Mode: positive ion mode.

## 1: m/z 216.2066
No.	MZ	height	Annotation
1	70.0653	12	C4H8N+
2	72.0809	81	C4H10N+
3	84.0807	15	C5H10N+
4	128.1067	100	C7H14NO+ (loss of C4H12N2)
5	130.0860	11
6	142.1225	12	C8H16NO+ (loss of C3H10N2)
7	145.1334	10	C7H17N2O+ (loss of C4H9N)
8	180.0654	10
9	199.1798	43	C11H23N2O+ (loss of NH3)
10	216.2065	53	precursor
Identity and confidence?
Likely formula C11H25N3O ([M+H]+, ion C11H26N3O+). Class: Carboximidic acids and derivatives. Estimated probability 0.97. Retention 0.3 min.

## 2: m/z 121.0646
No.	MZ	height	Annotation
1	53.0390	7	C4H5+ (loss of C4H4O)
2	84.9596	4
3	91.0540	30	C7H7+ (loss of CH2O)
4	93.0444	3
5	93.0697	43	C7H9+ (loss of CO)
6	94.0399	2
7	95.0489	4	C6H7O+ (loss of C2H2)
8	97.0075	5
9	103.0540	39	C8H7+ (loss of H2O)
10	121.0645	100	precursor
Annotation?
Composition C8H9O+; not identified further. Class: Benzene and substituted derivatives. Estimated probability 1.00. Retention 0.4 min.

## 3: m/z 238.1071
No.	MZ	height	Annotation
1	58.0654	66	C3H8N+
2	72.0809	29	C4H10N+
3	101.1071	21
4	102.0909	9	C5H12NO+
5	150.0545	12	C8H8NO2+ (loss of C4H8O2)
6	176.0701	20	C10H10NO2+ (loss of C2H6O2)
7	192.0868	11
8	192.1017	17	C11H14NO2+ (loss of CH2O2)
9	220.0960	100	C12H14NO3+ (loss of H2O)
10	238.1065	85	precursor
Identity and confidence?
Composition C12H16NO4+; not identified further. Estimated probability 0.99. Retention 0.5 min.

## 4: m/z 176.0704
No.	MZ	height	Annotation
1	130.0649	100	C9H8N+ (loss of CH2O2)
2	176.0699	13	precursor
What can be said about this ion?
Likely formula C10H9NO2 ([M+H]+, ion C10H10NO2+). Estimated probability 0.97. Retention 3.2 min.
Candidates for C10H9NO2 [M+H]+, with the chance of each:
- 27% Indole-3-acetic acid, O=C(O)Cc1c[nH]c2ccccc12
- 73% something else

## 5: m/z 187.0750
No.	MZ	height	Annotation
1	83.0856	12
2	88.0215	58
3	122.9635	8
4	131.0855	26	C10H11+ (loss of C2O2)
5	145.0642	79	C10H9O+ (loss of C2H2O)
6	145.1014	11
7	159.0804	13	C11H11O+ (loss of CO)
8	159.1168	16
9	166.8052	9
10	187.0754	100	precursor
What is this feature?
Composition C12H11O2+; not identified further. Estimated probability 0.99. Retention 3.3 min.

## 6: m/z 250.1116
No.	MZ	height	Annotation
1	69.0700	18	C5H9+
2	182.0490	100	C6H8N5S+ (loss of C5H8)
3	194.0495	13	C7H8N5S+ (loss of C4H8)
4	250.1114	45	precursor
Identity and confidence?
Likely formula C11H15N5S ([M+H]+, ion C11H16N5S+). Estimated probability 0.97. Retention 4.2 min.
Candidates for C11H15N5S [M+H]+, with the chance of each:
- 22% N-(3-methylbut-2-enyl)-2-methylsulfanyl-7H-purin-6-amine, CSc1nc(NCC=C(C)C)c2[nH]cnc2n1
- 78% something else

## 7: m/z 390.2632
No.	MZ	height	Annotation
1	81.0701	5	C6H9+
2	107.0860	5	C8H11+
3	272.2014	12	C18H26NO+
4	290.2106	9	C18H28NO2+
5	314.8287	6
6	390.2654	100	precursor
Best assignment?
Composition C23H36NO4+; not identified further. Estimated probability 0.97. Retention 4.2 min.
Candidates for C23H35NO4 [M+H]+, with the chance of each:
- 11% CC(C)(C)OC(=O)N1CC2C3CC(=O)CC3(C)CCC2C2(C)CCC(O)C=C12
- 3% CC(C)(C)OC(=O)N1C2COCC1CC(C(=O)C13CC4CC(CC(C4)C1)C3)C2
- 86% something else

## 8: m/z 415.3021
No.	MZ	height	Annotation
1	115.0364	35	C3H8NaO3+
2	323.2554	2	C18H36NaO3+ (loss of C3H8O3)
3	415.3024	100	precursor
What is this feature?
Likely formula C21H44O6 ([M+Na]+, ion C21H44NaO6+). Estimated probability 0.94. Retention 6.3 min.

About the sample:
Organism or sample type: Rattus
Instrument: Q Exactive
Preparation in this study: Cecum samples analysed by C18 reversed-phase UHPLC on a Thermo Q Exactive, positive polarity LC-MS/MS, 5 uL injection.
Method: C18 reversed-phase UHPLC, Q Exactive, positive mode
Material: cecum
Title: SEED - Rat Cecum
